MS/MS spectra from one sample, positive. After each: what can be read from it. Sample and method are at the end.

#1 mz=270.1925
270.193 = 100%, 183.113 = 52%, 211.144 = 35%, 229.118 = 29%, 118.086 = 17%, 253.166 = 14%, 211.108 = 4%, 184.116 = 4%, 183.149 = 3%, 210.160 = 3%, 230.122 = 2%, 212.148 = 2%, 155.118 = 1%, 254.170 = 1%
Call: Likely formula C12H23N5O2 ([M+H]+, ion C12H24N5O2+). (p = 0.96). Observed at 1.1 min.
Possible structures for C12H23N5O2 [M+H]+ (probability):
- cyclo(L-Leu-Arg), CC(C)CC1NC(=O)C(CCCNC(=N)N)NC1=O (50%)
- CCC(C)C1NC(=O)C(CCCNC(=N)N)NC1=O (in silico) (6%)
- other (44%)
Peak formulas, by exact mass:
- 118.086 = C5H12NO2+
- 183.113 = C9H15N2O2+
- 183.149 = C10H19N2O+
- 210.160 = C11H20N3O+
- 211.144 = C11H19N2O2+
- 253.166 = C12H21N4O2+
- 270.193 = C12H24N5O2+ (precursor)

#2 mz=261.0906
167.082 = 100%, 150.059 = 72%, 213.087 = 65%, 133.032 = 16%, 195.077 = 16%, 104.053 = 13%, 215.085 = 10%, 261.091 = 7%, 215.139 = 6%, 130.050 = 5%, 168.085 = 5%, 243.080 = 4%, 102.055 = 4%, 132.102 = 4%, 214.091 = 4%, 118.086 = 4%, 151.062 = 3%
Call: Putatively PyroGlu-Met (C10H16N2O4S, [M+H]+): CSCCC(NC(=O)C1CCC(=O)N1)C(=O)O. Observed at 1.1 min.
Peak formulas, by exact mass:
- 102.055 = C4H8NO2+
- 104.053 = C4H10NS+
- 118.086 = C5H12NO2+
- 130.050 = C5H8NO3+
- 132.102 = C6H14NO2+
- 133.032 = C5H9O2S+
- 150.059 = C5H12NO2S+
- 167.082 = C8H11N2O2+
- 195.077 = C9H11N2O3+
- 213.087 = C9H13N2O4+
- 215.085 = C9H15N2O2S+
- 243.080 = C10H15N2O3S+
- 261.091 = C10H17N2O4S+ (precursor)

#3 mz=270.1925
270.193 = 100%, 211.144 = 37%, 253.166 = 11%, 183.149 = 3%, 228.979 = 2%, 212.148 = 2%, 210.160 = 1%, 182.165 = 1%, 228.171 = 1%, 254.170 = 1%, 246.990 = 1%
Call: Likely formula C12H23N5O2 ([M+H]+, ion C12H24N5O2+). Likely class: Carboxylic acids and derivatives. (p = 0.99). Observed at 0.7 min.
Possible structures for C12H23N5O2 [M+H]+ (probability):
- cyclo(L-Leu-Arg), CC(C)CC1NC(=O)C(CCCNC(=N)N)NC1=O (42%)
- CCC(C)C1NC(=O)C(CCCNC(=N)N)NC1=O (in silico) (4%)
- other (54%)
Peak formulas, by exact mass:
- 183.149 = C10H19N2O+
- 211.144 = C11H19N2O2+
- 253.166 = C12H21N4O2+
- 270.193 = C12H24N5O2+ (precursor)

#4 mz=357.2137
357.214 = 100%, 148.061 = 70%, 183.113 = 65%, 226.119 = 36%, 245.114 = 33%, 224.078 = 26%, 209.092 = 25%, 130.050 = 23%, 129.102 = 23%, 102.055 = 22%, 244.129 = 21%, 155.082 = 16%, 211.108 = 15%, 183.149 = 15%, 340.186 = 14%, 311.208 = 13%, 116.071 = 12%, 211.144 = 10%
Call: Likely formula C16H28N4O5 ([M+H]+, ion C16H29N4O5+). (p = 0.99). Observed at 0.8 min.
Peak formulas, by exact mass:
- 102.055 = C4H8NO2+
- 116.071 = C5H10NO2+
- 130.050 = C5H8NO3+
- 148.061 = C5H10NO4+
- 155.082 = C7H11N2O2+
- 183.113 = C9H15N2O2+
- 183.149 = C10H19N2O+
- 209.092 = C10H13N2O3+
- 211.108 = C10H15N2O3+
- 211.144 = C11H19N2O2+
- 226.119 = C10H16N3O3+
- 244.129 = C10H18N3O4+
- 245.114 = C10H17N2O5+
- 311.208 = C15H27N4O3+
- 340.186 = C16H26N3O5+
- 357.214 = C16H29N4O5+ (precursor)

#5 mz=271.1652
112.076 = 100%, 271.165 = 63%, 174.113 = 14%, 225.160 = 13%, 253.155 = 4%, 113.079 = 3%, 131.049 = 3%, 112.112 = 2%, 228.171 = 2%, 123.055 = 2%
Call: Likely formula C13H22N2O4 ([M+H]+, ion C13H23N2O4+). (p = 0.98). Observed at 1.5 min.
Peak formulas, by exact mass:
- 112.076 = C6H10NO+
- 174.113 = C8H16NO3+
- 225.160 = C12H21N2O2+
- 253.155 = C13H21N2O3+
- 271.165 = C13H23N2O4+ (precursor)

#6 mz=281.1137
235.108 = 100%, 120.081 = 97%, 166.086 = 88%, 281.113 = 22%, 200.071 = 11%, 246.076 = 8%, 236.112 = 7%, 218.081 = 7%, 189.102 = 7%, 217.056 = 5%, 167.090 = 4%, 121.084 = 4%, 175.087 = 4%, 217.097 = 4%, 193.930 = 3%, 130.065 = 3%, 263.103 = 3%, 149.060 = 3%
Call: Level 3: C13H16N2O5 | [M+H]+ | Asp-Phe or isomer | NC(CC(=O)O)C(O)=NC(Cc1ccccc1)C(=O)O. Observed at 1.4 min.
Peak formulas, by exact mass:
- 120.081 = C8H10N+
- 130.065 = C9H8N+
- 149.060 = C9H9O2+
- 166.086 = C9H12NO2+
- 175.087 = C10H11N2O+
- 189.102 = C11H13N2O+
- 200.071 = C12H10NO2+
- 217.097 = C12H13N2O2+
- 218.081 = C12H12NO3+
- 235.108 = C12H15N2O3+
- 246.076 = C13H12NO4+
- 263.103 = C13H15N2O4+
- 281.113 = C13H17N2O5+ (precursor)

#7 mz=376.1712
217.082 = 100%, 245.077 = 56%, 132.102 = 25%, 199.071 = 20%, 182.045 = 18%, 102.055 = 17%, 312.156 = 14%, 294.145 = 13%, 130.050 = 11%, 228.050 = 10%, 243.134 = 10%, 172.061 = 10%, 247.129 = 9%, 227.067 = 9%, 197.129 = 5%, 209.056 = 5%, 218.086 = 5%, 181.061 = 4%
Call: Likely formula C15H25N3O8 ([M+H]+, ion C15H26N3O8+). (p = 1.00). Observed at 1.3 min.
Peak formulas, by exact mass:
- 102.055 = C4H8NO2+
- 130.050 = C5H8NO3+
- 132.102 = C6H14NO2+
- 172.061 = C7H10NO4+
- 181.061 = C8H9N2O3+
- 182.045 = C8H8NO4+
- 197.129 = C10H17N2O2+
- 199.071 = C8H11N2O4+
- 217.082 = C8H13N2O5+
- 227.067 = C9H11N2O5+
- 228.050 = C9H10NO6+
- 243.134 = C11H19N2O4+
- 245.077 = C9H13N2O6+
- 247.129 = C10H19N2O5+
- 294.145 = C14H20N3O4+
- 312.156 = C14H22N3O5+

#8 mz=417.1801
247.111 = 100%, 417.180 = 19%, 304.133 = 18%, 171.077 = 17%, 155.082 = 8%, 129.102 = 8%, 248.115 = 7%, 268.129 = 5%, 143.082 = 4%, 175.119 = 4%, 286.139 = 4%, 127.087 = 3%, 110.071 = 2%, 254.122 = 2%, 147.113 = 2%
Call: Likely formula C17H28N4O6S ([M+H]+, ion C17H29N4O6S+). (p = 0.99). Observed at 0.8 min.
Peak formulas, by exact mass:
- 143.082 = C6H11N2O2+
- 155.082 = C7H11N2O2+
- 171.077 = C7H11N2O3+
- 247.111 = C10H19N2O3S+
- 268.129 = C12H18N3O4+
- 304.133 = C12H22N3O4S+
- 417.180 = C17H29N4O6S+ (precursor)

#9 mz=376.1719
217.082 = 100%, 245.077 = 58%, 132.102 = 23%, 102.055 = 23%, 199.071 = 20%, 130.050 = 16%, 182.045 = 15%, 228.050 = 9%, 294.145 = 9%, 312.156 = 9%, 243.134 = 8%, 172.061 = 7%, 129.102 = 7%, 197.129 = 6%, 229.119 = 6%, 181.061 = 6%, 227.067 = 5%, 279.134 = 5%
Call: Likely formula C15H25N3O8 ([M+H]+, ion C15H26N3O8+). (p = 0.99). Observed at 1.1 min.
Peak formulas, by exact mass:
- 102.055 = C4H8NO2+
- 130.050 = C5H8NO3+
- 132.102 = C6H14NO2+
- 172.061 = C7H10NO4+
- 181.061 = C8H9N2O3+
- 182.045 = C8H8NO4+
- 197.129 = C10H17N2O2+
- 199.071 = C8H11N2O4+
- 217.082 = C8H13N2O5+
- 227.067 = C9H11N2O5+
- 228.050 = C9H10NO6+
- 229.119 = C10H17N2O4+
- 243.134 = C11H19N2O4+
- 245.077 = C9H13N2O6+
- 279.134 = C14H19N2O4+
- 294.145 = C14H20N3O4+
- 312.156 = C14H22N3O5+

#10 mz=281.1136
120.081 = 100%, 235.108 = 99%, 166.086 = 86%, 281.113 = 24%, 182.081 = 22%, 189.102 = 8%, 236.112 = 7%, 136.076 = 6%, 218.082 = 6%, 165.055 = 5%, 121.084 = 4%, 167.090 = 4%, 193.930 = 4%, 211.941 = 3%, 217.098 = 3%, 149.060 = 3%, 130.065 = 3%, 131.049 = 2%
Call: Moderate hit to Asp-Phe, NC(CC(=O)O)C(O)=NC(Cc1ccccc1)C(=O)O; C13H16N2O5 as [M+H]+. The formula is firmer than the structure. Observed at 1.3 min.
Peak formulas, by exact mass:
- 120.081 = C8H10N+
- 130.065 = C9H8N+
- 131.049 = C9H7O+
- 149.060 = C9H9O2+
- 166.086 = C9H12NO2+
- 217.098 = C12H13N2O2+
- 235.108 = C12H15N2O3+
- 281.113 = C13H17N2O5+ (precursor)

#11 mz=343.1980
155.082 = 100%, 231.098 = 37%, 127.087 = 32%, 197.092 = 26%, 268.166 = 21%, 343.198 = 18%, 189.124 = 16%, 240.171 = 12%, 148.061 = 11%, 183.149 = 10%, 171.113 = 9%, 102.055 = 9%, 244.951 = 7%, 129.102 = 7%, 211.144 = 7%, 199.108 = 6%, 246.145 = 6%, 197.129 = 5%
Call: Likely formula C15H26N4O5 ([M+H]+, ion C15H27N4O5+). (p = 0.97). Observed at 0.8 min.
Peak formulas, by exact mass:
- 102.055 = C4H8NO2+
- 127.087 = C6H11N2O+
- 148.061 = C5H10NO4+
- 155.082 = C7H11N2O2+
- 171.113 = C8H15N2O2+
- 183.149 = C10H19N2O+
- 189.124 = C8H17N2O3+
- 197.092 = C9H13N2O3+
- 197.129 = C10H17N2O2+
- 199.108 = C9H15N2O3+
- 211.144 = C11H19N2O2+
- 231.098 = C9H15N2O5+
- 240.171 = C12H22N3O2+
- 246.145 = C10H20N3O4+
- 268.166 = C13H22N3O3+
- 343.198 = C15H27N4O5+ (precursor)

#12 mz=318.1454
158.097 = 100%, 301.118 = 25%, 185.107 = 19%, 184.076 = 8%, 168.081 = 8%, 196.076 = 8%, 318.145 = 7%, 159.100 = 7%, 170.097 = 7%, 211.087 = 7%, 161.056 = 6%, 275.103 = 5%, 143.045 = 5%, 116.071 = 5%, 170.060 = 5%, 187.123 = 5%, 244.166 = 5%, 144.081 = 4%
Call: Likely formula C16H19N3O4 ([M+H]+, ion C16H20N3O4+). Likely class: Harmala alkaloids. (p = 0.98). Observed at 1.6 min.
Possible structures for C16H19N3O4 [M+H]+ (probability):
- CC1NC(C(=O)NC(CO)C(=O)O)Cc2c1[nH]c1ccccc21 (in silico) (14%)
- other (86%)
Peak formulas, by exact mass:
- 116.071 = C5H10NO2+
- 143.045 = C5H7N2O3+
- 144.081 = C10H10N+
- 158.097 = C11H12N+
- 161.056 = C5H9N2O4+
- 168.081 = C12H10N+
- 170.060 = C11H8NO+
- 170.097 = C12H12N+
- 184.076 = C12H10NO+
- 185.107 = C12H13N2+
- 187.123 = C12H15N2+
- 196.076 = C13H10NO+
- 211.087 = C13H11N2O+
- 275.103 = C14H15N2O4+
- 301.118 = C16H17N2O4+
- 318.145 = C16H20N3O4+ (precursor)

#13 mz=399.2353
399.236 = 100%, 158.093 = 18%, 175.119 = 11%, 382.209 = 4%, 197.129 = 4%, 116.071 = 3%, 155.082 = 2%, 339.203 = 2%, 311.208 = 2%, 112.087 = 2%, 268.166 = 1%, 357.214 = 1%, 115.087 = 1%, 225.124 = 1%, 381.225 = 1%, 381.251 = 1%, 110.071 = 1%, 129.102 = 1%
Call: Likely formula C17H30N6O5 ([M+H]+, ion C17H31N6O5+). (p = 0.99). Observed at 0.7 min.
Peak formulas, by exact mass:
- 110.071 = C5H8N3+
- 112.087 = C5H10N3+
- 115.087 = C5H11N2O+
- 116.071 = C5H10NO2+
- 155.082 = C7H11N2O2+
- 158.093 = C6H12N3O2+
- 175.119 = C6H15N4O2+
- 197.129 = C10H17N2O2+
- 225.124 = C11H17N2O3+
- 268.166 = C13H22N3O3+
- 311.208 = C15H27N4O3+
- 339.203 = C16H27N4O4+
- 357.214 = C16H29N4O5+
- 381.225 = C17H29N6O4+
- 382.209 = C17H28N5O5+
- 399.236 = C17H31N6O5+ (precursor)

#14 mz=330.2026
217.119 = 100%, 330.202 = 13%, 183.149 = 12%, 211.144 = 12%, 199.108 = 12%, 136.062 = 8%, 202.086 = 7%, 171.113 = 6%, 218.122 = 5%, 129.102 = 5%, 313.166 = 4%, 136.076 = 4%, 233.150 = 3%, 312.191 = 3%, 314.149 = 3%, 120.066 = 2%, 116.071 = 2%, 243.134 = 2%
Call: Likely formula C15H27N3O5 ([M+H]+, ion C15H28N3O5+). (p = 0.97). Observed at 1.0 min.
Possible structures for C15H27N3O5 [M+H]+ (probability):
- Ile-Pro-Thr, CCC(C)C(N)C(=O)N1CCCC1C(=O)NC(C(=O)O)C(C)O (24%)
- Leu-Pro-Thr, CC(C)CC(N)C(=O)N1CCCC1C(=O)NC(C(=O)O)C(C)O (8%)
- other (68%)
Peak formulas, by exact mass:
- 171.113 = C8H15N2O2+
- 183.149 = C10H19N2O+
- 199.108 = C9H15N2O3+
- 202.086 = C12H12NO2+
- 211.144 = C11H19N2O2+
- 217.119 = C9H17N2O4+
- 330.202 = C15H28N3O5+ (precursor)

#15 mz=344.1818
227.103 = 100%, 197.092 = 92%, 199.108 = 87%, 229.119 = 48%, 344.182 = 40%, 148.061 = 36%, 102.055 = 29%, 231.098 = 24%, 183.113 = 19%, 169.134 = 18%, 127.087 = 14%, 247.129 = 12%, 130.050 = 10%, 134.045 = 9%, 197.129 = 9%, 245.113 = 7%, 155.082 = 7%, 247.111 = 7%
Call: Likely formula C15H25N3O6 ([M+H]+, ion C15H26N3O6+). Likely class: Carboxylic acids and derivatives. (p = 0.99). Observed at 0.7 min.
Possible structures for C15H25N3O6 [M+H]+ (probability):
- Pro-Glu-Val, CC(C)C(NC(=O)C(CCC(=O)O)NC(=O)C1CCCN1)C(=O)O (43%)
- other (57%)
Peak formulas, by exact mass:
- 102.055 = C4H8NO2+
- 127.087 = C6H11N2O+
- 130.050 = C5H8NO3+
- 134.045 = C4H8NO4+
- 148.061 = C5H10NO4+
- 155.082 = C7H11N2O2+
- 169.134 = C9H17N2O+
- 183.113 = C9H15N2O2+
- 197.092 = C9H13N2O3+
- 197.129 = C10H17N2O2+
- 199.108 = C9H15N2O3+
- 227.103 = C10H15N2O4+
- 229.119 = C10H17N2O4+
- 231.098 = C9H15N2O5+
- 245.113 = C10H17N2O5+
- 247.129 = C10H19N2O5+
- 344.182 = C15H26N3O6+ (precursor)

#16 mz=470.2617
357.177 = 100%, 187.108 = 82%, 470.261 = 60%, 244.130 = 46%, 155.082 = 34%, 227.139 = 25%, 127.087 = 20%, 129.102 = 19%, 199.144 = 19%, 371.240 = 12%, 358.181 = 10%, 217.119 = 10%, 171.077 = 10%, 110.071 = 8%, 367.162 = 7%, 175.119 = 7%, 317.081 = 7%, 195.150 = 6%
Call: Likely formula C21H35N5O7 ([M+H]+, ion C21H36N5O7+). (p = 0.92). Observed at 1.5 min.
Peak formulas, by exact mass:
- 110.071 = C5H8N3+
- 127.087 = C6H11N2O+
- 155.082 = C7H11N2O2+
- 171.077 = C7H11N2O3+
- 175.119 = C6H15N4O2+
- 187.108 = C8H15N2O3+
- 195.150 = C11H19N2O+
- 199.144 = C10H19N2O2+
- 217.119 = C9H17N2O4+
- 227.139 = C11H19N2O3+
- 244.130 = C10H18N3O4+
- 357.177 = C15H25N4O6+
- 367.162 = C16H23N4O6+
- 470.261 = C21H36N5O7+ (precursor)

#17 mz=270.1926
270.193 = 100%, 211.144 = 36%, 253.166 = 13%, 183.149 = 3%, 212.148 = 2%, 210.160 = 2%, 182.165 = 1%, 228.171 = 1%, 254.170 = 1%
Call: Likely formula C12H23N5O2 ([M+H]+, ion C12H24N5O2+). (p = 0.99). Observed at 0.9 min.
Possible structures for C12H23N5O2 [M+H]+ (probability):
- cyclo(L-Leu-Arg), CC(C)CC1NC(=O)C(CCCNC(=N)N)NC1=O (43%)
- CCC(C)C1NC(=O)C(CCCNC(=N)N)NC1=O (in silico) (4%)
- other (53%)
Peak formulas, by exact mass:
- 183.149 = C10H19N2O+
- 210.160 = C11H20N3O+
- 211.144 = C11H19N2O2+
- 253.166 = C12H21N4O2+
- 270.193 = C12H24N5O2+ (precursor)

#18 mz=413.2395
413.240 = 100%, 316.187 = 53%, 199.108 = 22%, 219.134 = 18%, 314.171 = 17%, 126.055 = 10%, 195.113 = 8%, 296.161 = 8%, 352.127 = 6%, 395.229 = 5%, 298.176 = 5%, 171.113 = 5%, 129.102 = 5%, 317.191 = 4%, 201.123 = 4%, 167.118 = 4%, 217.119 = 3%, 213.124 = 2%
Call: Likely formula C19H32N4O6 ([M+H]+, ion C19H33N4O6+). (p = 1.00). Observed at 1.4 min.
Possible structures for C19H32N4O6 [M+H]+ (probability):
- CC(C)C(NC(=O)C(NC(=O)C1CCCN1C(=O)C1CCCN1)C(C)O)C(=O)O (in silico) (20%)
- other (80%)
Peak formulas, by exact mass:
- 126.055 = C6H8NO2+
- 167.118 = C9H15N2O+
- 171.113 = C8H15N2O2+
- 195.113 = C10H15N2O2+
- 199.108 = C9H15N2O3+
- 201.123 = C9H17N2O3+
- 213.124 = C10H17N2O3+
- 217.119 = C9H17N2O4+
- 219.134 = C9H19N2O4+
- 296.161 = C14H22N3O4+
- 298.176 = C14H24N3O4+
- 314.171 = C14H24N3O5+
- 316.187 = C14H26N3O5+
- 395.229 = C19H31N4O5+
- 413.240 = C19H33N4O6+ (precursor)

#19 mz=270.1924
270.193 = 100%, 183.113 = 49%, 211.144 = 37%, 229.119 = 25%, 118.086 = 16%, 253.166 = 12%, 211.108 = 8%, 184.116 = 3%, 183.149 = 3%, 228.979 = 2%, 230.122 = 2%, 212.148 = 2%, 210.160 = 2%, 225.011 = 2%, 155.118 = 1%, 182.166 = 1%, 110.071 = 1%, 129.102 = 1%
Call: Likely formula C12H23N5O2 ([M+H]+, ion C12H24N5O2+). (p = 0.96). Observed at 1.0 min.
Possible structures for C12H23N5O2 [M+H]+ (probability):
- cyclo(L-Leu-Arg), CC(C)CC1NC(=O)C(CCCNC(=N)N)NC1=O (50%)
- CCC(C)C1NC(=O)C(CCCNC(=N)N)NC1=O (in silico) (6%)
- other (44%)
Peak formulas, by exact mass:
- 118.086 = C5H12NO2+
- 183.113 = C9H15N2O2+
- 183.149 = C10H19N2O+
- 211.144 = C11H19N2O2+
- 253.166 = C12H21N4O2+
- 270.193 = C12H24N5O2+ (precursor)

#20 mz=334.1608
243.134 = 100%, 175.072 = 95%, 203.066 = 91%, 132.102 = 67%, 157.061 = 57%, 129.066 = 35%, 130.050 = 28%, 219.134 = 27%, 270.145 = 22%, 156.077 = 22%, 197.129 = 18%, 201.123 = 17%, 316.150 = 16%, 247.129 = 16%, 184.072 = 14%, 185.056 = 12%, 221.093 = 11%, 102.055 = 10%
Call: Likely formula C13H23N3O7 ([M+H]+, ion C13H24N3O7+). (p = 0.99). Observed at 0.8 min.
Peak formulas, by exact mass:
- 102.055 = C4H8NO2+
- 129.066 = C5H9N2O2+
- 130.050 = C5H8NO3+
- 132.102 = C6H14NO2+
- 156.077 = C6H10N3O2+
- 157.061 = C6H9N2O3+
- 175.072 = C6H11N2O4+
- 184.072 = C7H10N3O3+
- 185.056 = C7H9N2O4+
- 197.129 = C10H17N2O2+
- 201.123 = C9H17N2O3+
- 203.066 = C7H11N2O5+
- 219.134 = C9H19N2O4+
- 221.093 = C11H13N2O3+
- 243.134 = C11H19N2O4+
- 247.129 = C10H19N2O5+
- 270.145 = C12H20N3O4+
- 316.150 = C13H22N3O6+

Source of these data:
Organism or sample type: Pseudomonas sp. GV058
Acquired on: Q Exactive
Material: culture supernatant
Strain: Pseudomonas sp. GV058
Extract: methanol-water (1:1)
Medium: R2A
Method: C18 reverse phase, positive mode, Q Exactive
Title: Populus trees 153 microbial isolates
Tags: Populus tree, Plant-microbiome
